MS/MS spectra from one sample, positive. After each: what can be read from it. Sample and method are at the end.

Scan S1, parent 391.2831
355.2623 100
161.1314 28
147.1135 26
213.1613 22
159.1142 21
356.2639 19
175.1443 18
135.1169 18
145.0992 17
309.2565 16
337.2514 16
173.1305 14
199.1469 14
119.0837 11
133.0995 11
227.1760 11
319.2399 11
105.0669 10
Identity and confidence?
[M+H-H2O]+ of C24H40O5: cholic acid, CC(CCC(=O)O)C1CCC2C3C(O)CC4CC(O)CCC4(C)C3CC(O)C12C, or an isomer much like it. Likely class: Steroids and steroid derivatives. Retention 244 s.
Candidates, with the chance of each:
- 3alpha,12alpha-Dihydroxy-5beta-chol-8-en-24-oic Acid, CC(CCC(=O)O)C1CCC2C3=C(CC(O)C21C)C1(C)CCC(O)CC1CC3 as [M+H]+ (0.16)
- cholic acid, CC(CCC(=O)O)C1CCC2C3C(O)CC4CC(O)CCC4(C)C3CC(O)C12C as [M+H-H2O]+ (0.10)
- avicholic acid, CC(CCC(=O)O)C1C(O)CC2C3C(O)CC4CC(O)CCC4(C)C3CCC21C as [M+H-H2O]+ (0.03)
- none of these (0.71)
Peak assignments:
- 355.2623 C24H35O2+ (loss of 2 H2O)
- 337.2514 C24H33O+ (loss of 3 H2O)
- 319.2399 C24H31+ (loss of H8O4)
- 309.2565 C23H33+ (loss of CH6O4)
- 227.1760 C17H23+ (loss of C7H16O4)
- 213.1613 C16H21+ (loss of C8H18O4)
- 199.1469 C15H19+ (loss of C9H20O4)
- 175.1443 C13H19+
- 173.1305 C13H17+
- 161.1314 C12H17+
- 159.1142 C12H15+
- 147.1135 C11H15+
- 145.0992 C11H13+
- 135.1169 C10H15+
- 133.0995 C10H13+
- 119.0837 C9H11+
- 105.0669 C8H9+

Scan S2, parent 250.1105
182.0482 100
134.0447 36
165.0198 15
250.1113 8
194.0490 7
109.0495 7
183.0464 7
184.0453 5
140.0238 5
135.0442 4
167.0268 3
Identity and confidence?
Likely formula C11H15N5S ([M+H]+, ion C11H16N5S+). Retention 237 s.
Candidates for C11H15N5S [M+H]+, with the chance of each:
- N-(3-methylbut-2-enyl)-2-methylsulfanyl-7H-purin-6-amine, CSc1nc(NCC=C(C)C)c2[nH]cnc2n1 (0.34)
- none of these (0.66)
Peak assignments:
- 250.1113 C11H16N5S+ precursor
- 194.0490 C7H8N5S+ (loss of C4H8)
- 182.0482 C6H8N5S+ (loss of C5H8)
- 165.0198 C6H5N4S+ (loss of C5H11N)
- 134.0447 C5H4N5+ (loss of C6H12S)
- 109.0495 C4H5N4+ (loss of C7H11NS)

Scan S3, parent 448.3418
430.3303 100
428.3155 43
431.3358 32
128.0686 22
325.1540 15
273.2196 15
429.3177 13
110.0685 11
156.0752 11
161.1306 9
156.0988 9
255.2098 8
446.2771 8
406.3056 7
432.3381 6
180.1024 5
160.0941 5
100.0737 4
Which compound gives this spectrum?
Ion formula C27H46NO4+; adduct and structure open. Likely class: Steroids and steroid derivatives. Retention 229 s.
Peak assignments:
- 430.3303 C27H44NO3+ (loss of H2O)
- 273.2196 C19H29O+ (loss of C8H17NO3)
- 255.2098 C19H27+ (loss of C8H19NO4)
- 161.1306 C12H17+
- 160.0941 C7H14NO3+
- 156.0988 C8H14NO2+
- 128.0686 C6H10NO2+
- 100.0737 C5H10NO+

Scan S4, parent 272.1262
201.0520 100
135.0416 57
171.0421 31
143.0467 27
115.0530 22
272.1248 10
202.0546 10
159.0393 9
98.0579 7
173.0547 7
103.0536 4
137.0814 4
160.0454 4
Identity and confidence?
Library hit: Piperyline; C16H17NO3; [M+H]+; C(=O)(C=CC=Cc1ccc2c(c1)OCO2)N1CCCC1. Isomers are not excluded. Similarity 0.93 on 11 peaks. Retention 264 s.
Peak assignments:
- 272.1248 C16H18NO3+ precursor
- 201.0520 C12H9O3+ (*C(=O)C=CC=Cc1ccc2c(c1)OCO2)
- 171.0421 C11H7O2+ (loss of C5H11NO)
- 143.0467 C10H7O+ (loss of C6H11NO2)
- 135.0416 C8H7O2+ (loss of C8H11NO)
- 115.0530 C9H7+ (loss of C7H11NO3)
- 103.0536 C8H7+ (loss of C8H11NO3)
- 98.0579 C5H8NO+ (*C(=O)N1CCCC1)

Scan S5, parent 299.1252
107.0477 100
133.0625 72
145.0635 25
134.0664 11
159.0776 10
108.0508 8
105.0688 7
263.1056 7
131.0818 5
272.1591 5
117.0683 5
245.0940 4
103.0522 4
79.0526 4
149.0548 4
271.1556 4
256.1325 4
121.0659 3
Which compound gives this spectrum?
Formula C18H18O4, ion [M+H]+. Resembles Enterolactone (O=C1OCC(Cc2cccc(O)c2)C1Cc1cccc(O)c1) but not peak for peak; possibly an isomer. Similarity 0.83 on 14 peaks. Retention 237 s.
Peak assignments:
- 263.1056 C18H15O2+ (loss of 2 H2O)
- 245.0940 C18H13O+ (loss of 3 H2O)
- 159.0776 C11H11O+ (loss of C7H8O3)
- 145.0635 C10H9O+ (loss of C8H10O3)
- 133.0625 C9H9O+ (loss of C9H10O3)
- 107.0477 C7H7O+ (loss of C11H12O3)
- 105.0688 C8H9+ (loss of C10H10O4)

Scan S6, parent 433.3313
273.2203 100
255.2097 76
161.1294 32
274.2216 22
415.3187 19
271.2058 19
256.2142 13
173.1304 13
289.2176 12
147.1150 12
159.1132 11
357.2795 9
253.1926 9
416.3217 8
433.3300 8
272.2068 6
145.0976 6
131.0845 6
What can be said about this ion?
Likely formula C27H44O4 ([M+H]+, ion C27H45O4+). Retention 353 s.
Peak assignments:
- 433.3300 C27H45O4+ precursor
- 415.3187 C27H43O3+ (loss of H2O)
- 273.2203 C19H29O+ (loss of C8H16O3)
- 271.2058 C19H27O+ (loss of C8H18O3)
- 255.2097 C19H27+ (loss of C8H18O4)
- 173.1304 C13H17+
- 161.1294 C12H17+
- 159.1132 C12H15+
- 147.1150 C11H15+
- 131.0845 C10H11+

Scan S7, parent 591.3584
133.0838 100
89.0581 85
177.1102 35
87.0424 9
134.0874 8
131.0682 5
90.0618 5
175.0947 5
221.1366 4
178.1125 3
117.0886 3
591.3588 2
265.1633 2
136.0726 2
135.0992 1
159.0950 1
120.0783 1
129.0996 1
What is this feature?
C26H54O14, seen as [M+H]+. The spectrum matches HO-PEG13-OH, OCCOCCOCCOCCOCCOCCOCCOCCOCCOCCOCCOCCOCCO (MSI level 2). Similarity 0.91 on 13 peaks. Retention 187 s.
Peak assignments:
- 591.3588 C26H55O14+ precursor
- 265.1633 C12H25O6+ (*CCOCCOCCOCCOCCOCCO)
- 221.1366 C10H21O5+ (*CCOCCOCCOCCOCCO)
- 177.1102 C8H17O4+ (*CCOCCOCCOCCO)
- 175.0947 C8H15O4+
- 135.0992 C6H15O3+ (*CCOCCOCCO)
- 133.0838 C6H13O3+ (*CCOCCOCCO)
- 131.0682 C6H11O3+
- 117.0886 C6H13O2+
- 89.0581 C4H9O2+ (*CCOCCO)
- 87.0424 C4H7O2+

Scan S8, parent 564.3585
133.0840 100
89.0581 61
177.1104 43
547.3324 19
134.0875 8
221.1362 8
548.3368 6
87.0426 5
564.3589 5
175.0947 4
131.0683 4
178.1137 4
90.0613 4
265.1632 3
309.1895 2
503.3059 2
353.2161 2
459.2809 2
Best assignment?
C24H50O13, seen as [M+NH4]+. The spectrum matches dodecaethylene glycol, OCCOCCOCCOCCOCCOCCOCCOCCOCCOCCOCCOCCO (MSI level 2). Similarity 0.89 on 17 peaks. Retention 184 s.
Peak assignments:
- 564.3589 C24H54NO13+ precursor
- 547.3324 C24H51O13+ (loss of NH3)
- 503.3059 C22H47O12+ (*OCCOCCOCCOCCOCCOCCOCCOCCOCCOCCOCCO)
- 309.1895 C14H29O7+ (*CCOCCOCCOCCOCCOCCOCCO)
- 265.1632 C12H25O6+ (*CCOCCOCCOCCOCCOCCO)
- 221.1362 C10H21O5+ (*CCOCCOCCOCCOCCO)
- 177.1104 C8H17O4+ (*CCOCCOCCOCCO)
- 175.0947 C8H15O4+
- 133.0840 C6H13O3+ (*CCOCCOCCO)
- 131.0683 C6H11O3+
- 89.0581 C4H9O2+ (*CCOCCO)
- 87.0426 C4H7O2+

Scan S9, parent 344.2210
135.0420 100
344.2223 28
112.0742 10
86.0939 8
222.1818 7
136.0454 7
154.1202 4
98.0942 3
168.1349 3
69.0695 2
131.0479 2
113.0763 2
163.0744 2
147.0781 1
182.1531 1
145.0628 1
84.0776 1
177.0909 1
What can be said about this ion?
Piperolein B, C21H29NO3, [M+H]+, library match (level 2). SMILES O=C(CCCCCCC=Cc1ccc2c(c1)OCO2)N1CCCCC1. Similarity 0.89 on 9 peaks. Retention 346 s.
Peak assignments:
- 344.2223 C21H30NO3+ precursor
- 222.1818 C14H24NO+ (*C=CCCCCCCC(=O)N1CCCCC1)
- 154.1202 C9H16NO+ (*CCCC(=O)N1CCCCC1)
- 145.0628 C10H9O+ (loss of C11H21NO2)
- 135.0420 C8H7O2+
- 131.0479 C9H7O+
- 112.0742 C6H10NO+ (*C(=O)N1CCCCC1)
- 98.0942 C6H12N+
- 86.0939 C5H12N+ (*N1CCCCC1)

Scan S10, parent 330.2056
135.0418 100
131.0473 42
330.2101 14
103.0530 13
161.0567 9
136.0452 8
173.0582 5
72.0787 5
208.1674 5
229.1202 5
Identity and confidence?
Ion formula C20H28NO3+; adduct and structure open. Likely class: Benzodioxoles. Retention 326 s.
Peak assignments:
- 229.1202 C15H17O2+ (loss of C5H11NO)
- 208.1674 C13H22NO+ (loss of C7H6O2)
- 173.0582 C11H9O2+ (loss of C9H19NO)
- 161.0567 C10H9O2+ (loss of C10H19NO)
- 135.0418 C8H7O2+ (loss of C12H21NO)
- 131.0473 C9H7O+ (loss of C11H21NO2)
- 103.0530 C8H7+
- 72.0787 C4H10N+

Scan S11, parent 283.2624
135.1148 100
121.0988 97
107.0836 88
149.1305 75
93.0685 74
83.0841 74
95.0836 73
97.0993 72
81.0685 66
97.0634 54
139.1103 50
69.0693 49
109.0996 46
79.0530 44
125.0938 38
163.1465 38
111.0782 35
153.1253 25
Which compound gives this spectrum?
Ion formula C18H35O2+; adduct and structure open. Likely class: Fatty Acyls. Retention 360 s.
Peak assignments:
- 153.1253 C10H17O+ (loss of C8H18O)
- 149.1305 C11H17+ (loss of C7H18O2)
- 139.1103 C9H15O+ (loss of C9H20O)
- 135.1148 C10H15+ (loss of C8H20O2)
- 125.0938 C8H13O+ (loss of C10H22O)
- 121.0988 C9H13+ (loss of C9H22O2)
- 111.0782 C7H11O+ (loss of C11H24O)
- 109.0996 C8H13+ (loss of C10H22O2)
- 107.0836 C8H11+ (loss of C10H24O2)
- 97.0993 C7H13+ (loss of C11H22O2)
- 97.0634 C6H9O+ (loss of C12H26O)
- 95.0836 C7H11+ (loss of C11H24O2)
- 93.0685 C7H9+ (loss of C11H26O2)
- 83.0841 C6H11+
- 81.0685 C6H9+
- 79.0530 C6H7+
- 69.0693 C5H9+

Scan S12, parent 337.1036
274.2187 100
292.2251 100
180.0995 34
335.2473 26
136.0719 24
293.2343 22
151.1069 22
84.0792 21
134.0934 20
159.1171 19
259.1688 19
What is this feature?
Unknown. Retention 225 s.

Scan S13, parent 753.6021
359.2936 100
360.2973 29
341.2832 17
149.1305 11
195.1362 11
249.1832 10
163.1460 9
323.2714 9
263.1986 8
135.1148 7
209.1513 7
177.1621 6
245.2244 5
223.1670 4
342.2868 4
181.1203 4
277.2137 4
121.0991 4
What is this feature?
Ion formula C48H81O6+; adduct and structure open. Likely class: Steroids and steroid derivatives. Retention 349 s.
Peak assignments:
- 359.2936 C24H39O2+
- 341.2832 C24H37O+
- 323.2714 C24H35+
- 277.2137 C18H29O2+
- 263.1986 C17H27O2+
- 249.1832 C16H25O2+
- 245.2244 C18H29+
- 223.1670 C14H23O2+
- 209.1513 C13H21O2+
- 195.1362 C12H19O2+
- 181.1203 C11H17O2+
- 177.1621 C13H21+
- 163.1460 C12H19+
- 149.1305 C11H17+
- 135.1148 C10H15+

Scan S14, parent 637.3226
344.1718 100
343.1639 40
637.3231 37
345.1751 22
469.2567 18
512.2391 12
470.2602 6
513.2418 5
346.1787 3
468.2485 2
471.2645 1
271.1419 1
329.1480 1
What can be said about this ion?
No annotation. Retention 205 s.

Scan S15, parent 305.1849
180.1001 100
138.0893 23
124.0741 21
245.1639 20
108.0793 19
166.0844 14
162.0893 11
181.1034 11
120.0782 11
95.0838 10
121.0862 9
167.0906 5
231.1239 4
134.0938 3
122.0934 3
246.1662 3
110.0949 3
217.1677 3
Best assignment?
Ion formula C17H25N2O3+; adduct and structure open. Retention 201 s.
Peak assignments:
- 245.1639 C15H21N2O+ (loss of C2H4O2)
- 180.1001 C10H14NO2+ (loss of C7H11NO)
- 166.0844 C9H12NO2+ (loss of C8H13NO)
- 162.0893 C10H12NO+ (loss of C7H13NO2)
- 138.0893 C8H12NO+ (loss of C9H13NO2)
- 124.0741 C7H10NO+ (loss of C10H15NO2)
- 121.0862 C5H13O3+ (loss of C12H12N2)
- 120.0782 C8H10N+ (loss of C9H15NO3)
- 108.0793 C7H10N+ (loss of C10H15NO3)
- 95.0838 C7H11+

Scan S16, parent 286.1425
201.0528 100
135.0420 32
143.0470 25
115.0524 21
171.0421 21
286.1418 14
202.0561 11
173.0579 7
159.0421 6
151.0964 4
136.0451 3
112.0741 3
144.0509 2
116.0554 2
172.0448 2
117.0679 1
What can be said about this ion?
[M+H]+, C17H19NO3, O=C(C=CC=Cc1ccc2c(c1)OCO2)N1CCCCC1, Piperine [level 2]. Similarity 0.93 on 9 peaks. Retention 284 s.
Peak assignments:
- 286.1418 C17H20NO3+ precursor
- 201.0528 C12H9O3+ (*C(=O)C=CC=Cc1ccc2c(c1)OCO2)
- 173.0579 C11H9O2+ (*C=CC=Cc1ccc2c(c1)OCO2)
- 171.0421 C11H7O2+ (loss of C6H13NO)
- 159.0421 C10H7O2+ (loss of C7H13NO)
- 143.0470 C10H7O+ (loss of C7H13NO2)
- 135.0420 C8H7O2+ (loss of C9H13NO)
- 117.0679 C9H9+ (loss of C8H11NO3)
- 115.0524 C9H7+ (loss of C8H13NO3)
- 112.0741 C6H10NO+ (*C(=O)N1CCCCC1)

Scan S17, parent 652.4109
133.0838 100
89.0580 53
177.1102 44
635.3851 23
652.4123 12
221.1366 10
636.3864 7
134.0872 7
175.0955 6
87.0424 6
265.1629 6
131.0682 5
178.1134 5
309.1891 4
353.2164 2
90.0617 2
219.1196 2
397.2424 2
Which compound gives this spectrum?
[M+NH4]+ of C28H58O15. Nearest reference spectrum HO-PEG14-OH, O(CCOCCO)CCOCCOCCOCCOCCOCCOCCOCCOCCOCCOCCOCCO; the fit is partial, so an isomer is as likely. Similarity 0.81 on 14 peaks. Retention 191 s.
Peak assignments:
- 635.3851 C28H59O15+ (loss of NH3)
- 221.1366 C10H21O5+
- 177.1102 C8H17O4+
- 175.0955 C8H15O4+
- 133.0838 C6H13O3+
- 131.0682 C6H11O3+
- 89.0580 C4H9O2+
- 87.0424 C4H7O2+

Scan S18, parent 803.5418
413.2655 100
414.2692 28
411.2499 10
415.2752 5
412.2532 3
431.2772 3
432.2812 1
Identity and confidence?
Ion formula C48H76NaO8+; adduct and structure open. Likely class: Steroids and steroid derivatives. Retention 293 s.

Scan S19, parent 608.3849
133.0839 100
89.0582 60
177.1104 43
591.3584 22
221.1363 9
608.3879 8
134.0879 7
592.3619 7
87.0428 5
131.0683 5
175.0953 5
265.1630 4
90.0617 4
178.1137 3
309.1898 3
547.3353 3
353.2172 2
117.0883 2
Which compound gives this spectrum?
C26H54O14, seen as [M+NH4]+. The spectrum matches HO-PEG13-OH, O(CCOCCO)CCOCCOCCOCCOCCOCCOCCOCCOCCOCCOCCO (MSI level 2). Regioisomers cannot be ruled out by MS2. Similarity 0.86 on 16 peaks. Retention 188 s.
Peak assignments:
- 265.1630 C12H25O6+ (*CCOCCOCCOCCOCCOCCO)
- 221.1363 C10H21O5+ (*CCOCCOCCOCCOCCO)
- 177.1104 C8H17O4+ (*CCOCCOCCOCCO)
- 133.0839 C6H13O3+ (*CCOCCOCCO)
- 117.0883 C6H13O2+
- 89.0582 C4H9O2+ (*CCOCCO)
- 87.0428 C4H7O2+

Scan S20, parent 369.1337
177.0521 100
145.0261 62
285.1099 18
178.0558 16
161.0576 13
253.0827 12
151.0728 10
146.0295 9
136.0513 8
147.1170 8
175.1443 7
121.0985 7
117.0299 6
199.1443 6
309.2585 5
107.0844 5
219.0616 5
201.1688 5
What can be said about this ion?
Tentative: curcumin (C21H20O6, [M+H]+), c1(O)ccc(C=CC(=O)CC(=O)C=Cc2ccc(O)c(OC)c2)cc1OC, or a close isomer. The spectrum does not separate it from COc1cc(C=CC(=O)C=C(O)C=Cc2ccc(O)c(OC)c2)ccc1O. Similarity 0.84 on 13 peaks. Retention 289 s.
Peak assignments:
- 285.1099 C17H17O4+ (loss of C4H4O2)
- 253.0827 C16H13O3+ (loss of C5H8O3)
- 219.0616 C12H11O4+ (loss of C9H10O2)
- 177.0521 C10H9O3+ (loss of C11H12O3)
- 161.0576 C10H9O2+
- 151.0728 C9H11O2+
- 145.0261 C9H5O2+

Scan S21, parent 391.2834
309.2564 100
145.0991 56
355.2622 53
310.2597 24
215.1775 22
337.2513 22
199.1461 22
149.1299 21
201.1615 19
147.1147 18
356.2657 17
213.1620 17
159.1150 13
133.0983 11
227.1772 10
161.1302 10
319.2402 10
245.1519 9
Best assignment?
C24H38O4, seen as [M+H]+. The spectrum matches 12-Ketolithocholic acid, CC(CCC(=O)O)C1CCC2C3CCC4CC(O)CCC4(C)C3CC(=O)C12C (MSI level 2). Retention 290 s.
Peak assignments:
- 355.2622 C24H35O2+ (loss of 2 H2O)
- 337.2513 C24H33O+ (loss of 3 H2O)
- 319.2402 C24H31+ (loss of H8O4)
- 309.2564 C23H33+ (loss of CH6O4)
- 245.1519 C16H21O2+ (loss of C8H18O2)
- 227.1772 C17H23+ (loss of C7H16O4)
- 215.1775 C16H23+ (loss of C8H16O4)
- 213.1620 C16H21+ (loss of C8H18O4)
- 201.1615 C15H21+ (loss of C9H18O4)
- 199.1461 C15H19+ (loss of C9H20O4)
- 161.1302 C12H17+
- 159.1150 C12H15+
- 149.1299 C11H17+
- 147.1147 C11H15+
- 145.0991 C11H13+
- 133.0983 C10H13+

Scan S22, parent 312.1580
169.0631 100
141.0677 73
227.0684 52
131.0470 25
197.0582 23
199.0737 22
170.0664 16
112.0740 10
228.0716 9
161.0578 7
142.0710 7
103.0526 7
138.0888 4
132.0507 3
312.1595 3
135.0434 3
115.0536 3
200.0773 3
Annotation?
Ion formula C19H22NO3+; adduct and structure open. Likely class: Benzodioxoles. Retention 307 s.
Peak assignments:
- 312.1595 C19H22NO3+ precursor
- 227.0684 C14H11O3+ (loss of C5H11N)
- 199.0737 C13H11O2+ (loss of C6H11NO)
- 197.0582 C13H9O2+ (loss of C6H13NO)
- 169.0631 C12H9O+ (loss of C7H13NO2)
- 161.0578 C10H9O2+ (loss of C9H13NO)
- 141.0677 C11H9+ (loss of C8H13NO3)
- 138.0888 C8H12NO+ (loss of C11H10O2)
- 131.0470 C9H7O+ (loss of C10H15NO2)
- 112.0740 C6H10NO+
- 103.0526 C8H7+

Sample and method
Organism: Homo sapiens
MS platform: maXis
Material: homogenized human fecal material
Method: positive polarity, maXis Q-TOF
Title: NIST Human Fecal Material Standards Positive Polarity Q-TOF
Repository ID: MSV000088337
